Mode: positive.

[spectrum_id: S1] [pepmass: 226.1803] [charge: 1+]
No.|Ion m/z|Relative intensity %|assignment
1|81.0701|23.0|C6H9+
2|83.0857|18.8|C6H11+
3|93.0700|9.5|C7H9+
4|95.0856|19.9|C7H11+
5|97.1013|13.3|C7H13+
6|107.0856|17.6|C8H11+
7|121.1012|16.5|C9H13+
8|163.1482|31.2|C12H19+ (CH5NO2 lost)
9|173.1326|10.6|C13H17+ (2 H2O + NH3 lost)
10|180.1748|65.7|C12H22N+ (CH2O2 lost)
11|181.1588|10.4|C12H21O+ (CH3NO lost)
12|208.0526|15.5|
13|208.1696|19.4|C13H22NO+ (H2O lost)
14|226.1801|100.0|C13H24NO2+ precursor
//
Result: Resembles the [M+H-H2O]+ spectrum of Brassylic acid (O=C(O)CCCCCCCCCCCC(=O)O, m/z 227.1642); the precursor differs by +HN -O. That gives C13H24NO2+. Treat the relationship as a lead only. It comes off at 7.5 min.

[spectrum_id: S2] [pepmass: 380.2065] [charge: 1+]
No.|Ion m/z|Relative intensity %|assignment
1|101.0598|59.8|C5H9O2+
2|173.0809|18.1|C8H13O4+
3|207.1015|30.2|C12H15O3+
4|257.1541|21.5|C17H21O2+
5|271.1696|25.1|C18H23O2+
6|285.1489|19.5|C18H21O3+ (C2H9NO3 lost)
7|299.1644|42.9|C19H23O3+ (CH7NO3 lost)
8|317.1752|50.5|C19H25O4+ (CH5NO2 lost)
9|327.1594|38.5|C20H23O4+ (2 H2O + NH3 lost)
10|345.1701|96.1|C20H25O5+ (H2O + NH3 lost)
11|345.2072|24.6|
12|363.1428|18.1|
13|363.1807|100.0|C20H27O6+ (NH3 lost)
14|380.2117|20.8|
//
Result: Likely formula C20H26O6 ([M+NH4]+, ion C20H30NO6+). (p = 0.96). It comes off at 7.7 min.

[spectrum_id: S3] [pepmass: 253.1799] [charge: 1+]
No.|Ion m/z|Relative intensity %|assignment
1|105.0699|19.7|C8H9+
2|119.0856|37.5|C9H11+
3|121.1012|19.2|C9H13+
4|133.1012|37.4|C10H13+
5|143.0856|23.4|
6|147.1169|33.5|C11H15+
7|157.1014|38.4|C12H13+ (C3H12O3 lost)
8|159.1170|100.0|C12H15+ (C3H10O3 lost)
9|161.0962|25.4|
10|173.1326|84.7|C13H17+ (C2H8O3 lost)
11|199.1481|52.6|C15H19+ (3 H2O lost)
12|217.1589|50.4|C15H21O+ (2 H2O lost)
13|235.1694|42.3|C15H23O2+ (H2O lost)
14|253.1794|31.4|C15H25O3+ precursor
//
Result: Likely formula C15H24O3 ([M+H]+, ion C15H25O3+). (p = 0.84). It comes off at 7.5 min.

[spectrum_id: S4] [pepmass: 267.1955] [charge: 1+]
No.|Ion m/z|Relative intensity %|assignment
1|87.0442|18.8|C4H7O2+
2|88.0475|12.8|
3|99.0441|9.0|C5H7O2+
4|133.1014|9.2|C10H13+
5|147.1170|8.4|C11H15+
6|161.1327|9.2|C12H17+
7|171.1169|9.4|C13H15+ (C3H12O3 lost)
8|175.1120|10.9|
9|189.1275|8.4|C13H17O+ (C3H10O2 lost)
10|213.1639|52.0|C16H21+ (3 H2O lost)
11|231.1745|21.5|C16H23O+ (2 H2O lost)
12|249.1488|9.4|
13|249.1853|50.1|C16H25O2+ (H2O lost)
14|267.1953|100.0|C16H27O3+ precursor
//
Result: Likely formula C16H26O3 ([M+H]+, ion C16H27O3+). (p = 0.93). It comes off at 7.5 min.

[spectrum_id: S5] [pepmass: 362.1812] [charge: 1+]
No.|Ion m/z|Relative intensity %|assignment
1|83.0493|4.2|C5H7O+
2|95.0855|2.1|
3|101.0598|2.5|
4|111.0441|7.1|C6H7O2+
5|127.0754|2.6|
6|129.0547|2.7|
7|155.0704|49.4|C8H11O3+
8|173.0810|36.6|C8H13O4+
9|199.0963|2.0|
10|217.1071|23.3|C10H17O5+
11|253.1060|1.9|
12|299.1635|2.4|
13|327.1557|3.4|
14|345.1547|100.0|C16H25O8+ (NH3 lost)
//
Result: Likely formula C16H24O8 ([M+NH4]+, ion C16H28NO8+). Class: Carboxylic acids and derivatives. (p = 0.98). It comes off at 7.7 min.
Possible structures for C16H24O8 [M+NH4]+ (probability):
  1,4,11,14-tetraoxacycloicosane-5,10,15,20-tetrone, O=C1CCCCC(=O)OCCOC(=O)CCCCC(=O)OCCO1, p=0.43
  1,6,11,16-tetraoxacycloicosane-2,5,12,15-tetrone, O=C1CCC(=O)OCCCCOC(=O)CCC(=O)OCCCCO1, p=0.03
  none of these, p=0.54

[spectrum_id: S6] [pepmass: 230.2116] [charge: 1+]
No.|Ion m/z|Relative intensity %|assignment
1|81.0701|33.9|C6H9+
2|83.0857|40.6|C6H11+
3|95.0856|46.0|C7H11+
4|97.0649|21.7|C6H9O+
5|97.1013|54.7|C7H13+
6|107.0856|29.0|C8H11+
7|121.1012|50.9|C9H13+
8|125.0962|20.4|C8H13O+
9|130.1227|20.7|C7H16NO+
10|135.1169|36.2|C10H15+ (C3H13NO2 lost)
11|139.1118|21.2|
12|177.1639|100.0|C13H21+ (2 H2O + NH3 lost)
13|195.1744|58.6|C13H23O+ (H2O + NH3 lost)
14|212.2010|32.2|C13H26NO+ (H2O lost)
//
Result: Likely formula C13H27NO2 ([M+H]+, ion C13H28NO2+). Class: Fatty Acyls. (p = 0.79). It comes off at 7.6 min.
Possible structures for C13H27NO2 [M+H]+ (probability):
  NC(=O)CCCCCCCCCCCCO (in silico), p=0.07
  13-amino-tridecanoic acid, NCCCCCCCCCCCCC(=O)O, p=0.05
  12-aminotridecanoic acid, CC(N)CCCCCCCCCCC(=O)O, p=0.05
  none of these, p=0.83

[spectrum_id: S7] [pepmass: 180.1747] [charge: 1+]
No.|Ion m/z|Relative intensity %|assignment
1|79.0545|3.9|C6H7+
2|81.0701|7.8|C6H9+ (C6H13N lost)
3|84.0811|3.2|C5H10N+ (C7H12 lost)
4|93.0700|5.5|C7H9+ (C5H13N lost)
5|95.0856|7.4|C7H11+ (C5H11N lost)
6|96.0808|5.3|C6H10N+ (C6H12 lost)
7|97.1012|4.0|C7H13+ (C5H9N lost)
8|107.0857|8.0|C8H11+ (C4H11N lost)
9|110.0966|3.1|C7H12N+ (C5H10 lost)
10|121.1012|5.5|C9H13+ (C3H9N lost)
11|124.0395|4.9|
12|124.1123|4.7|C8H14N+ (C4H8 lost)
13|163.1480|6.0|C12H19+ (NH3 lost)
14|180.1748|100.0|C12H22N+ precursor
//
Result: The ion is C12H22N+. Possibly formed in the source. (p = 1.00) Co-elutes with S1, which gives this ion as a fragment: possibly formed in the source. It comes off at 7.5 min.

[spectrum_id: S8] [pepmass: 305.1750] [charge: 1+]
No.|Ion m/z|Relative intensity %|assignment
1|95.0856|23.1|C7H11+
2|107.0856|22.0|C8H11+
3|145.1011|19.6|C11H13+
4|157.1013|19.6|C12H13+
5|159.1170|23.9|C12H15+
6|171.1171|23.8|C13H15+
7|199.1117|20.0|C14H15O+
8|227.1431|18.8|C16H19O+ (C2H6O3 lost)
9|241.1588|21.3|C17H21O+ (CH2O2 + H2O lost)
10|245.1534|24.8|C16H21O2+ (C2H4O2 lost)
11|259.1694|30.3|C17H23O2+ (CH2O2 lost)
12|269.1539|24.5|C18H21O2+ (2 H2O lost)
13|287.1643|65.5|C18H23O3+ (H2O lost)
14|305.1751|100.0|C18H25O4+ precursor
//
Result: Level 3: related to the [M+H]+ ion of Damsin, C=C1C(=O)OC2C1CCC(C)C1CCC(=O)C12C, with +C3H4O (+56.0262 Da). That gives C18H24O4 ([M+H]+). Treat the relationship as a lead only. It comes off at 7.7 min.

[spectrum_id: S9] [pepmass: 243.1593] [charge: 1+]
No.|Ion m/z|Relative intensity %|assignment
1|81.0691|8.1|C6H9+
2|83.0847|10.9|C6H11+
3|93.0700|15.1|C7H9+
4|95.0856|13.9|C7H11+
5|109.0649|14.5|C7H9O+
6|121.1012|8.7|C9H13+
7|123.0806|8.9|C8H11O+
8|151.0755|11.6|
9|151.1483|14.1|C11H19+ (C2H4O4 lost)
10|155.0704|16.7|C8H11O3+ (C5H12O lost)
11|161.1327|10.5|C12H17+ (CH6O4 lost)
12|179.1432|52.6|C12H19O+ (CH2O2 + H2O lost)
13|207.1382|23.9|C13H19O2+ (2 H2O lost)
14|225.1488|100.0|C13H21O3+ (H2O lost)
//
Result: Likely formula C13H22O4 ([M+H]+, ion C13H23O4+). (p = 0.96). It comes off at 7.4 min.

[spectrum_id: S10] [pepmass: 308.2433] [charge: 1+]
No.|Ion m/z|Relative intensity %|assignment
1|81.0701|22.4|C6H9+
2|97.0649|10.8|C6H9O+
3|99.0805|36.7|C6H11O+
4|101.0598|30.7|C5H9O2+
5|101.0962|10.4|C6H13O+
6|115.0755|44.7|C6H11O2+
7|117.0911|23.1|C6H13O2+
8|157.1225|100.0|C9H17O2+
9|175.1331|10.7|C9H19O3+
10|215.1639|5.2|C12H23O3+ (C3H11NO2 lost)
11|229.1429|4.9|
12|273.1489|6.4|
13|291.1636|8.7|
14|291.2169|50.0|C15H31O5+ (NH3 lost)
//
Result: Likely formula C15H30O5 ([M+NH4]+, ion C15H34NO5+). (p = 0.90). It comes off at 7.5 min.

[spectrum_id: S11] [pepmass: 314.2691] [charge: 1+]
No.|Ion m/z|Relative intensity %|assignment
1|81.0700|6.2|C6H9+
2|95.0856|6.7|C7H11+
3|109.1013|12.0|C8H13+
4|121.1013|5.5|C9H13+
5|142.1592|17.6|C9H20N+
6|154.1228|38.5|C9H16NO+
7|172.1333|100.0|C9H18NO2+
8|219.1383|5.3|
9|261.1490|5.6|
10|279.1591|12.2|
11|296.2356|7.2|
12|296.2592|10.3|C18H34NO2+ (H2O lost)
13|297.1699|8.5|
14|314.2729|18.8|C18H36NO3+ precursor
//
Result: Likely formula C18H35NO3 ([M+H]+, ion C18H36NO3+). (p = 0.84). It comes off at 7.8 min.

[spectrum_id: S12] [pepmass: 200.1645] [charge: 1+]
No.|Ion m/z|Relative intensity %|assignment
1|81.0701|100.0|C6H9+
2|85.0649|46.9|C5H9O+
3|91.0542|9.6|C7H7+
4|95.0855|97.3|C7H11+
5|99.0804|8.3|C6H11O+
6|105.0699|12.6|C8H9+ (C3H13NO2 lost)
7|119.0855|13.5|C9H11+ (C2H11NO2 lost)
8|121.1012|12.5|C9H13+ (C2H9NO2 lost)
9|123.1168|15.7|C9H15+ (C2H7NO2 lost)
10|137.1325|9.9|C10H17+ (CH5NO2 lost)
11|147.1168|53.2|C11H15+ (2 H2O + NH3 lost)
12|165.1275|38.0|C11H17O+ (H2O + NH3 lost)
13|183.1380|19.8|C11H19O2+ (NH3 lost)
14|200.1644|21.6|C11H22NO2+ precursor
//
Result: The ion is C11H22NO2+. (p = 0.96). It comes off at 7.7 min.

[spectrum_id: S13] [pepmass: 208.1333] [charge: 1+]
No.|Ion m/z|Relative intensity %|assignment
1|79.0544|1.3|
2|100.0757|10.8|C5H10NO+
3|107.0491|1.1|
4|109.0648|1.1|
5|135.0440|80.3|C8H7O2+ (C4H11N lost)
6|208.1332|100.0|C12H18NO2+ precursor
//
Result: The ion is C12H18NO2+. Class: Benzene and substituted derivatives. (p = 1.00). It comes off at 7.4 min.

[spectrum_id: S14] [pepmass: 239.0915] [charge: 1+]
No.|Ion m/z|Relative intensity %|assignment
1|77.0386|1.1|
2|95.0491|6.0|C6H7O+
3|105.0335|100.0|C7H5O+
4|117.0546|32.9|C5H9O3+
5|149.0598|66.3|C9H9O2+ (C3H6O3 lost)
6|163.0753|21.2|C10H11O2+ (C2H4O3 lost)
//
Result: Likely formula C12H14O5 ([M+H]+, ion C12H15O5+). Class: Benzene and substituted derivatives. (p = 0.99). It comes off at 7.7 min.

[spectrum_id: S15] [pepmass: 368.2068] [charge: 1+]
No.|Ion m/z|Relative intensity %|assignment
1|245.1541|23.3|C16H21O2+
2|259.1695|18.6|C17H23O2+
3|273.1491|22.5|C17H21O3+ (C2H9NO3 lost)
4|287.1646|45.0|C18H23O3+ (CH7NO3 lost)
5|291.1596|18.2|C17H23O4+ (C2H7NO2 lost)
6|301.1439|16.1|C18H21O4+ (CH9NO2 lost)
7|305.1752|38.6|C18H25O4+ (CH5NO2 lost)
8|315.1593|34.1|C19H23O4+ (2 H2O + NH3 lost)
9|315.1956|21.8|
10|319.1542|19.5|C18H23O5+ (CH7NO lost)
11|333.1699|76.4|C19H25O5+ (H2O + NH3 lost)
12|333.2068|28.8|
13|351.1806|100.0|C19H27O6+ (NH3 lost)
14|368.2122|19.5|
//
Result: Likely formula C19H26O6 ([M+NH4]+, ion C19H30NO6+). (p = 0.94). It comes off at 7.7 min.

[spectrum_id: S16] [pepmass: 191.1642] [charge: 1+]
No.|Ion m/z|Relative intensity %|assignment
1|85.1013|97.8|C6H13+
2|89.0598|100.0|C4H9O2+
3|107.0703|38.8|C4H11O3+ (C6H12 lost)
4|117.0547|7.7|
5|131.0797|8.5|
6|131.0867|4.7|
7|132.0833|6.9|
8|133.1013|4.7|
9|145.1012|7.9|
10|149.0962|4.8|
11|163.1118|4.8|
12|173.0962|24.5|
13|173.1320|4.6|
14|173.1455|18.8|
//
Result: Likely formula C10H22O3 ([M+H]+, ion C10H23O3+). Class: Organooxygen compounds. (p = 0.97). It comes off at 7.6 min.
Possible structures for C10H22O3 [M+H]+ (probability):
  2-[2-(Hexyloxy)ethoxy]ethanol, CCCCCCOCCOCCO, p=0.28
  2-[2-(3-methylpentoxy)ethoxy]ethanol, CCC(C)CCOCCOCCO, p=0.04
  none of these, p=0.68

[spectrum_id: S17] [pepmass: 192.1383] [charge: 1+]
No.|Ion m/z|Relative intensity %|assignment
1|91.0542|2.8|
2|97.1012|2.1|
3|100.0757|10.1|C5H10NO+ (C7H8 lost)
4|109.0648|2.6|
5|119.0492|100.0|C8H7O+ (C4H11N lost)
6|121.1011|1.4|
7|132.0829|2.0|
8|139.1117|1.7|
9|174.1487|2.1|
10|192.1383|99.5|C12H18NO+ precursor
//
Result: [M+H]+ of C12H17NO: DEET, CCN(CC)C(=O)c1cccc(C)c1. Class: Benzene and substituted derivatives. (p = 0.93). It comes off at 7.7 min.
Possible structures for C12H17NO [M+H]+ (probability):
  DEET, CCN(CC)C(=O)c1cccc(C)c1, p=0.93
  none of these, p=0.07

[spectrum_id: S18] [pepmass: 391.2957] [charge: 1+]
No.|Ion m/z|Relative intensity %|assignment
1|81.0701|6.4|C6H9+
2|95.0855|5.5|C7H11+
3|107.0856|5.4|C8H11+
4|119.0857|5.6|C9H11+
5|121.1014|5.0|C9H13+
6|149.0235|33.3|C8H5O3+
7|159.1171|4.9|C12H15+
8|177.1272|6.2|C12H17O+
9|229.1951|5.3|C17H25+
10|247.2059|13.2|C17H27O+
11|264.2324|62.6|C17H30NO+
12|373.2854|86.2|C23H37N2O2+ (H2O lost)
13|374.2435|7.1|
14|391.2957|100.0|C23H39N2O3+ precursor
//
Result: The ion is C23H39N2O3+. (p = 0.91). It comes off at 7.8 min.

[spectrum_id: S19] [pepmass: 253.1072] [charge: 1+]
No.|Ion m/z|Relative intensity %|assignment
1|103.0754|14.4|C5H11O2+
2|105.0336|100.0|C7H5O+
3|119.0856|18.5|C9H11+
4|121.1012|17.8|C9H13+
5|131.0703|47.9|C6H11O3+
6|133.1012|19.2|C10H13+
7|147.1169|20.4|C11H15+
8|157.1013|17.4|C12H13+ (CH4O5 lost)
9|159.1169|43.2|
10|163.0754|38.8|C10H11O2+ (C3H6O3 lost)
11|173.1326|38.4|
12|199.1481|22.3|
13|217.1588|23.2|
14|235.1694|19.0|
//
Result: Likely formula C13H16O5 ([M+H]+, ion C13H17O5+). (p = 0.96). It comes off at 7.7 min.

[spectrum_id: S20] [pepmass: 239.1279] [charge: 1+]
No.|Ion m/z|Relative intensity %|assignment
1|77.0386|1.1|
2|95.0491|6.0|C6H7O+
3|105.0335|100.0|C7H5O+
4|117.0545|33.4|C5H9O3+
5|149.0597|65.6|C9H9O2+ (C4H10O2 lost)
6|163.0753|22.5|C10H11O2+ (C3H8O2 lost)
7|239.1274|1.0|C13H19O4+ precursor
//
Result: Likely formula C13H18O4 ([M+H]+, ion C13H19O4+). (p = 0.95). It comes off at 7.7 min.

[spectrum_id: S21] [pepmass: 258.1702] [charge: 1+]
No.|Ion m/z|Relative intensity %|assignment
1|83.0857|1.9|
2|93.0699|1.8|
3|95.0856|2.5|
4|97.0649|1.6|
5|109.1012|1.7|
6|111.0805|29.0|C7H11O+
7|139.0754|75.1|C8H11O2+
8|149.1325|2.4|
9|151.1482|6.7|C11H19+
10|167.1431|1.2|
11|195.1380|100.0|C12H19O2+ (CH5NO2 lost)
12|223.1330|17.2|C13H19O3+ (H2O + NH3 lost)
13|241.1436|61.6|C13H21O4+ (NH3 lost)
//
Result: The ion is C13H24NO4+. (p = 1.00). It comes off at 7.5 min.

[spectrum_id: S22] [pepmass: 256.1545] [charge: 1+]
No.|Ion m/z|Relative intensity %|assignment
1|95.0492|1.5|
2|105.0335|46.7|C7H5O+
3|117.0910|7.4|C6H13O2+
4|123.0441|1.8|
5|163.0754|100.0|C10H11O2+ (C3H11NO2 lost)
6|221.1526|2.0|
7|239.1279|4.3|C13H19O4+ (NH3 lost)
//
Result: The ion is C13H22NO4+. Class: Benzene and substituted derivatives. (p = 1.00). It comes off at 7.6 min.

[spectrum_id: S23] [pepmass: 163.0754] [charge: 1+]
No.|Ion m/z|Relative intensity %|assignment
1|91.0543|1.3|
2|95.0492|4.0|C6H7O+ (C4H4O lost)
3|105.0336|100.0|C7H5O+ (C3H6O lost)
4|107.0855|1.6|
5|133.0285|1.5|
6|135.0441|1.5|
7|145.0649|2.2|
8|145.1013|1.1|
9|163.0754|32.4|C10H11O2+ precursor
//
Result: The ion is C10H11O2+. (p = 1.00). It comes off at 7.5 min.

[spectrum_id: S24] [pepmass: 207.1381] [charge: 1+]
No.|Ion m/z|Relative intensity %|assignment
1|87.0442|100.0|C4H7O2+
2|88.0475|55.6|
3|89.0479|67.1|
4|107.0856|27.2|C8H11+
5|119.0857|32.4|C9H11+ (C4H8O2 lost)
6|121.1013|24.4|C9H13+ (C4H6O2 lost)
7|147.0806|24.3|C10H11O+ (C3H8O lost)
8|147.1170|35.5|C11H15+ (C2H4O2 lost)
9|149.0962|33.3|C10H13O+ (C3H6O lost)
10|149.1326|27.5|C11H17+ (C2H2O2 lost)
11|161.1327|28.3|C12H17+ (CH2O2 lost)
12|165.1273|28.5|C11H17O+ (C2H2O lost)
13|189.1268|49.5|C13H17O+ (H2O lost)
14|207.1372|72.3|C13H19O2+ precursor
//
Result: The ion is C13H19O2+. (p = 1.00). It comes off at 7.4 min.

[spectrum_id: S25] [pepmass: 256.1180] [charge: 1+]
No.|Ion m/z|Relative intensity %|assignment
1|95.0491|3.0|
2|105.0335|68.6|C7H5O+
3|117.0546|60.8|C5H9O3+
4|149.0597|100.0|C9H9O2+
5|163.0753|2.4|
6|221.1535|1.5|
7|239.0915|3.5|
//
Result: The ion is C12H18NO5+. Class: Benzene and substituted derivatives. (p = 1.00). It comes off at 7.8 min.

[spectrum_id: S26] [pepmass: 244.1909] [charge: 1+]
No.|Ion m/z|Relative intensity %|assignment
1|81.0701|9.3|C6H9+
2|83.0857|7.0|C6H11+
3|95.0856|8.8|C7H11+
4|107.0856|7.5|C8H11+
5|121.1012|7.4|C9H13+
6|163.1483|15.4|C12H19+ (CH7NO3 lost)
7|180.1748|29.7|C12H22N+ (CH2O2 + H2O lost)
8|181.1587|6.5|C12H21O+ (CH5NO2 lost)
9|198.1853|6.4|C12H24NO+ (CH2O2 lost)
10|208.1697|8.6|C13H22NO+ (2 H2O lost)
11|209.1537|5.5|C13H21O2+ (H2O + NH3 lost)
12|212.0707|14.7|
13|213.1122|6.6|
14|226.1803|100.0|C13H24NO2+ (H2O lost)
//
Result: Likely formula C13H25NO3 ([M+H]+, ion C13H26NO3+). (p = 0.97). It comes off at 7.5 min.
Possible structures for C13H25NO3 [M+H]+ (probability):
  13-amino-13-oxotridecanoic acid, NC(=O)CCCCCCCCCCCC(=O)O (in silico), p=0.21
  none of these, p=0.79

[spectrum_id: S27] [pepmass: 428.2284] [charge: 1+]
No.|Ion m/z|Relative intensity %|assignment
1|89.0598|42.8|C4H9O2+
2|109.0649|47.1|C7H9O+
3|123.0807|50.9|C8H11O+
4|301.1438|48.2|C18H21O4+
5|315.1597|61.6|C19H23O4+
6|329.1749|45.6|C20H25O4+ (CH9NO4 lost)
7|333.1699|62.4|C19H25O5+ (C2H9NO3 lost)
8|343.1541|44.6|C20H23O5+ (CH11NO3 lost)
9|347.1855|52.1|C20H27O5+ (CH7NO3 lost)
10|361.1647|63.7|C20H25O6+ (CH9NO2 lost)
11|365.1960|43.0|C20H29O6+ (CH5NO2 lost)
12|375.1776|62.0|
13|379.1777|70.1|
14|393.1920|100.0|C21H29O7+ (H2O + NH3 lost)
//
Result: Likely formula C21H30O8 ([M+NH4]+, ion C21H34NO8+). (p = 0.94). It comes off at 7.7 min.

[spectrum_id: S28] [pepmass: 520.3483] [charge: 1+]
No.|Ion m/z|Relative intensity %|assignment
1|87.0442|45.8|C4H7O2+
2|89.0598|100.0|C4H9O2+
3|131.0704|34.0|C6H11O3+
4|133.0650|30.3|C9H9O+
5|133.0860|61.0|C6H13O3+
6|135.0805|21.9|C9H11O+
7|147.0806|13.9|C10H11O+
8|161.0963|17.6|C11H13O+
9|173.0963|28.6|C12H13O+
10|177.1123|16.3|C8H17O4+
11|189.1276|25.2|C13H17O+
12|233.1538|24.2|C15H21O2+
13|427.2696|40.3|C23H39O7+ (C3H11NO2 lost)
14|467.3014|12.7|C26H43O7+ (2 H2O + NH3 lost)
//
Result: Likely formula C26H46O9 ([M+NH4]+, ion C26H50NO9+). (p = 1.00). It comes off at 7.4 min.

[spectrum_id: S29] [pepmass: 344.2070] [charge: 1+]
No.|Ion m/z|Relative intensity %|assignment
1|99.0805|12.5|C6H11O+
2|121.0648|17.9|C8H9O+
3|149.0598|20.0|C9H9O2+
4|150.0676|51.1|C9H10O2+•
5|165.0911|100.0|C10H13O2+
6|179.1068|22.7|C11H15O2+
7|182.0939|27.8|C10H14O3+•
8|207.1016|46.2|
9|211.0966|21.8|C11H15O4+
10|225.1122|48.0|C12H17O4+
11|249.1478|20.4|C15H21O3+ (C2H9NO3 lost)
12|276.9722|29.9|
13|291.1595|15.1|C17H23O4+ (2 H2O + NH3 lost)
14|309.1700|93.0|C17H25O5+ (H2O + NH3 lost)
//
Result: Likely formula C17H26O6 ([M+NH4]+, ion C17H30NO6+). (p = 0.96). It comes off at 7.8 min.

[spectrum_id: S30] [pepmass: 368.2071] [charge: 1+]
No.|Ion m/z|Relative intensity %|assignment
1|101.0598|100.0|C5H9O2+
2|117.0911|4.0|
3|259.1698|4.9|C17H23O2+
4|269.1541|4.3|C18H21O2+ (CH9NO4 lost)
5|273.1491|3.9|
6|287.1646|8.8|C18H23O3+ (CH7NO3 lost)
7|305.1752|7.5|C18H25O4+ (CH5NO2 lost)
8|315.1594|8.4|C19H23O4+ (2 H2O + NH3 lost)
9|315.1962|5.1|
10|319.1547|4.5|C18H23O5+ (CH7NO lost)
11|333.1701|18.4|C19H25O5+ (H2O + NH3 lost)
12|333.2068|5.8|
13|351.1436|4.3|
14|351.1809|14.3|C19H27O6+ (NH3 lost)
//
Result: Likely formula C19H26O6 ([M+NH4]+, ion C19H30NO6+). (p = 0.93). It comes off at 7.4 min.

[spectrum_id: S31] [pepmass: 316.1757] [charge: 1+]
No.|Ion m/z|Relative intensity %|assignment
1|87.0442|100.0|C4H7O2+
2|103.0391|60.9|C4H7O3+
3|107.0856|11.8|C8H11+
4|123.0805|12.4|C8H11O+
5|135.0805|65.3|C9H11O+
6|147.0805|32.7|C10H11O+
7|149.0963|50.6|C10H13O+
8|163.1116|8.2|C11H15O+
9|167.1068|34.2|C10H15O2+
10|173.0963|8.9|C12H13O+
11|175.1119|12.4|C12H15O+
12|179.1068|27.6|C11H15O2+
13|193.1224|11.6|C12H17O2+
14|235.1332|29.1|C14H19O3+ (CH7NO3 lost)
//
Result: The ion is C15H26NO6+. (p = 0.99). It comes off at 7.5 min.

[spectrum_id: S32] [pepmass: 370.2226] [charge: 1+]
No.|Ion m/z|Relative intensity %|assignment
1|97.0649|80.5|C6H9O+
2|179.1068|35.2|C11H15O2+
3|271.1696|36.2|C18H23O2+ (CH9NO4 lost)
4|275.1645|32.4|C17H23O3+ (C2H9NO3 lost)
5|289.1801|46.8|C18H25O3+ (CH7NO3 lost)
6|299.1647|31.8|C19H23O3+ (H9NO3 lost)
7|307.1541|36.2|C17H23O5+ (C2H9NO lost)
8|317.1751|78.2|C19H25O4+ (2 H2O + NH3 lost)
9|321.1335|32.2|
10|321.1701|32.1|C18H25O5+ (CH7NO lost)
11|335.1485|48.6|
12|335.1855|100.0|C19H27O5+ (H2O + NH3 lost)
13|353.1591|44.2|
14|353.1963|47.0|C19H29O6+ (NH3 lost)
//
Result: Likely formula C19H28O6 ([M+NH4]+, ion C19H32NO6+). (p = 0.96). It comes off at 7.7 min.

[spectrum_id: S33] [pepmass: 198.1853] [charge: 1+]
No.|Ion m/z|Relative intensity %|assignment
1|81.0701|32.2|C6H9+
2|83.0857|71.1|C6H11+
3|93.0700|15.1|C7H9+
4|95.0857|23.9|C7H11+
5|97.0649|20.6|C6H9O+
6|97.1013|47.8|C7H13+
7|100.0758|22.9|C5H10NO+ (C7H14 lost)
8|107.0856|34.1|C8H11+ (C4H13NO lost)
9|111.0805|21.6|C7H11O+ (C5H13N lost)
10|114.0915|24.0|C6H12NO+ (C6H12 lost)
11|121.1013|24.6|C9H13+ (C3H11NO lost)
12|163.1483|91.4|C12H19+ (H2O + NH3 lost)
13|181.1588|51.2|C12H21O+ (NH3 lost)
14|198.1854|100.0|C12H24NO+ precursor
//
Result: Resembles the [M+H-H2O]+ spectrum of 3-hydroxylauric acid (CCCCCCCCCC(O)CC(=O)O, m/z 199.1693); the precursor differs by +HN -O. Ion formula C12H24NO+. Likely change: O replaced by NH (such as acid to amide). It comes off at 7.4 min.

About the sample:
Source given for the study: environmental samples
Acquired on: Q Exactive
Study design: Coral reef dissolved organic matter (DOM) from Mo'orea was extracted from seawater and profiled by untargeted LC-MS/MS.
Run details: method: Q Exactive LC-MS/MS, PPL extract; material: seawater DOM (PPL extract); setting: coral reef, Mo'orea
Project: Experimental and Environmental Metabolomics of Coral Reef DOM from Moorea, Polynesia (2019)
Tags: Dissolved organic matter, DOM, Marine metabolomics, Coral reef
